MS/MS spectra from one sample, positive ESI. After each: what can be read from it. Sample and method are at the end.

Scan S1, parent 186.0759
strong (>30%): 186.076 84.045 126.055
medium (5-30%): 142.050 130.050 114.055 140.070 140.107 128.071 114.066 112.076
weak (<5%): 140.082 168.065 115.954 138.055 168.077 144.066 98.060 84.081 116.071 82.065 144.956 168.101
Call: Composition C8H12NO4+; not identified further. Class: Carboxylic acids and derivatives. Observed at 0.6 min.

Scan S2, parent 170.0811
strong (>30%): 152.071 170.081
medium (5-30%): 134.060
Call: [M+H]+ of C8H11NO3: pyridoxine, Cc1ncc(CO)c(CO)c1O. Class: Pyridines and derivatives. Observed at 0.6 min.
Chance of each structure for C8H11NO3 [M+H]+: pyridoxine, Cc1ncc(CO)c(CO)c1O: 91% | other: 9%

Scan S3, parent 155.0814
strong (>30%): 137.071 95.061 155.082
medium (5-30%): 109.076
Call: Likely formula C7H10N2O2 ([M+H]+, ion C7H11N2O2+). Observed at 0.6 min.

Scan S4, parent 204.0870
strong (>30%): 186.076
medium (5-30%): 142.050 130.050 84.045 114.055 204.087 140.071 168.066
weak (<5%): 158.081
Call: Composition C8H14NO5+; not identified further. Class: Carboxylic acids and derivatives. Observed at 0.6 min.

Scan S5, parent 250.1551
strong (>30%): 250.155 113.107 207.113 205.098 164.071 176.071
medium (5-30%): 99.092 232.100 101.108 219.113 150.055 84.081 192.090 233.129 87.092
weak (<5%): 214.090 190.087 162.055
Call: Likely formula C13H19N3O2 ([M+H]+, ion C13H20N3O2+). Class: Diazinanes. Observed at 0.6 min.

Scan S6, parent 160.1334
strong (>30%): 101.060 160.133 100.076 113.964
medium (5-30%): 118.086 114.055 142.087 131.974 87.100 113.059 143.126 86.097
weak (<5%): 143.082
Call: Composition C8H18NO2+; not identified further. Observed at 0.6 min.

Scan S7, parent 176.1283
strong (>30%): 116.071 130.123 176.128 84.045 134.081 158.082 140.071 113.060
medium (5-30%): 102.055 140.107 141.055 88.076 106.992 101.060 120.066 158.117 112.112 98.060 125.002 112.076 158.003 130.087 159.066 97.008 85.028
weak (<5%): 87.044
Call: Likely formula C8H17NO3 ([M+H]+, ion C8H18NO3+). Observed at 0.6 min.
Chance of each structure for C8H17NO3 [M+H]+: 2-(1-hydroxypropan-2-ylamino)-3-methylbutanoic acid, CC(CO)NC(C(=O)O)C(C)C: 31% | 2-(2-hydroxypropylamino)pentanoic acid, CCCC(NCC(C)O)C(=O)O: 3% | other: 66%

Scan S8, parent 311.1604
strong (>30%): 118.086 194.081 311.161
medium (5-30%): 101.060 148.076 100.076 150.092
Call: Level 4: C15H22N2O5 | [M+H]+. Observed at 0.6 min.

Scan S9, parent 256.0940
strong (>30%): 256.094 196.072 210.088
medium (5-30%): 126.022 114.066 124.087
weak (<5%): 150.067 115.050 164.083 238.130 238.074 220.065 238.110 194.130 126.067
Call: Likely formula C10H13N3O5 ([M+H]+, ion C10H14N3O5+). Observed at 0.6 min.

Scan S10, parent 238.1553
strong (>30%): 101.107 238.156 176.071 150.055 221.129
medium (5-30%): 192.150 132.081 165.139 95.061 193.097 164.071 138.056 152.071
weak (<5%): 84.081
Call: Likely formula C12H19N3O2 ([M+H]+, ion C12H20N3O2+). Class: Benzene and substituted derivatives. Observed at 0.6 min.

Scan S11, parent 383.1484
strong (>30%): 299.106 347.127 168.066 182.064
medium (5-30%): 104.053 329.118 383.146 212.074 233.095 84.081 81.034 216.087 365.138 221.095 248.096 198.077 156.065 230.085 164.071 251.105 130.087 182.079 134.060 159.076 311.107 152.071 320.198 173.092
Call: Likely formula C14H26N2O8S ([M+H]+, ion C14H27N2O8S+). Class: Carboxylic acids and derivatives. Observed at 0.6 min.
Chance of each structure for C14H26N2O8S [M+H]+: CSCCC(NCC(=O)C(O)C(O)C(O)CO)C(=O)NC(C)C(=O)O (in silico): 9% | CSCCC(NC(=O)C(C)NCC(=O)C(O)C(O)C(O)CO)C(=O)O (in silico): 3% | other: 88%

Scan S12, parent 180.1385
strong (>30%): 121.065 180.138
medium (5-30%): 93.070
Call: Composition C11H18NO+; not identified further. Observed at 0.6 min.

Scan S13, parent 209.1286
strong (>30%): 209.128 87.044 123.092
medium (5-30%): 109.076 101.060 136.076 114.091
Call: Composition C11H17N2O2+; not identified further. Observed at 0.6 min.

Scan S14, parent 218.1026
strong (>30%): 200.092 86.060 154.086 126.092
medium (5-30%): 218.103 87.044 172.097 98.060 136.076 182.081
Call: Likely formula C9H15NO5 ([M+H]+, ion C9H16NO5+). Observed at 0.7 min.

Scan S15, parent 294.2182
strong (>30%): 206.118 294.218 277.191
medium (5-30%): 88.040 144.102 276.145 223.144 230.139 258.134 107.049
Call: Tentative composition C16H28N3O2+. Observed at 0.7 min.
Chance of each structure for C16H27N3O2 [M+H]+: NCCCCNCCCNC(=O)CCc1ccc(O)cc1 (in silico): 15% | other: 85%

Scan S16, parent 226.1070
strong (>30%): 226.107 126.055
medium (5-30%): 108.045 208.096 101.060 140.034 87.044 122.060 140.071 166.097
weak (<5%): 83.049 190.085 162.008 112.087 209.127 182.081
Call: Likely formula C11H15NO4 ([M+H]+, ion C11H16NO4+). Observed at 0.7 min.

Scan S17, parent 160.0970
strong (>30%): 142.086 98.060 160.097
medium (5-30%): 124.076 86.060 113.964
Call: Likely formula C7H13NO3 ([M+H]+, ion C7H14NO3+). Class: Pyrrolidines. Observed at 0.7 min.
Chance of each structure for C7H13NO3 [M+H]+: 1-(2,3-dihydroxypropyl)pyrrolidin-2-one, O=C1CCCN1CC(O)CO (in silico): 17% | other: 83%

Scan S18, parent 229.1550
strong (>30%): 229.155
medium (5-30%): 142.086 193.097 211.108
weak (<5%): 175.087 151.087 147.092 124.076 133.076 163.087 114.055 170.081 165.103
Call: Composition C11H21N2O3+; not identified further. Class: Carboxylic acids and derivatives. Observed at 0.7 min.

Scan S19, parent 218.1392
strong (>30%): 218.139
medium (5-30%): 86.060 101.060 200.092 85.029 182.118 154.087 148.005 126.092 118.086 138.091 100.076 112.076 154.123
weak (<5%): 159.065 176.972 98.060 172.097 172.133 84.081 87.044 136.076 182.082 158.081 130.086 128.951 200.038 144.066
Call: Composition C10H20NO4+; not identified further. Observed at 0.7 min.

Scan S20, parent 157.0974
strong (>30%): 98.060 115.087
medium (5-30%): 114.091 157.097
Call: Composition C7H13N2O2+; not identified further. Observed at 0.7 min.

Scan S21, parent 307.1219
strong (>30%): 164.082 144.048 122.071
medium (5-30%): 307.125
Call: Likely formula C14H19N4O2S ([M]+, ion C14H19N4O2S+). Class: Diazines. Observed at 0.7 min.
Chance of each structure for C14H19N4O2S [M]+: CC(=O)Nc1nc(C)ncc1C[n+]1csc(CCO)c1C (in silico): 20% | CC(=O)OCCc1sc[n+](Cc2cnc(C)nc2N)c1C: 9% | CC(=O)Nc1ccc(C[n+]2csc(CCO)c2C)c(N)n1: 3% | other: 68%

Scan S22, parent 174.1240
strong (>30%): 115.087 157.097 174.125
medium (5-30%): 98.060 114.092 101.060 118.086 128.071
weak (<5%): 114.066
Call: Likely formula C7H15N3O2 ([M+H]+, ion C7H16N3O2+). Observed at 0.7 min.
Chance of each structure for C7H15N3O2 [M+H]+: N-[4-(carbamoylamino)butyl]acetamide, CC(=O)NCCCCNC(N)=O (in silico): 20% | other: 80%

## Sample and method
Organism: Mus musculus
Acquired on: Q Exactive
Material: feces
Method: LC-MS/MS positive mode, Q Exactive, C18
Extract: 50% methanol in water
Study: Sex differences in HCC mouse fecal
Accession: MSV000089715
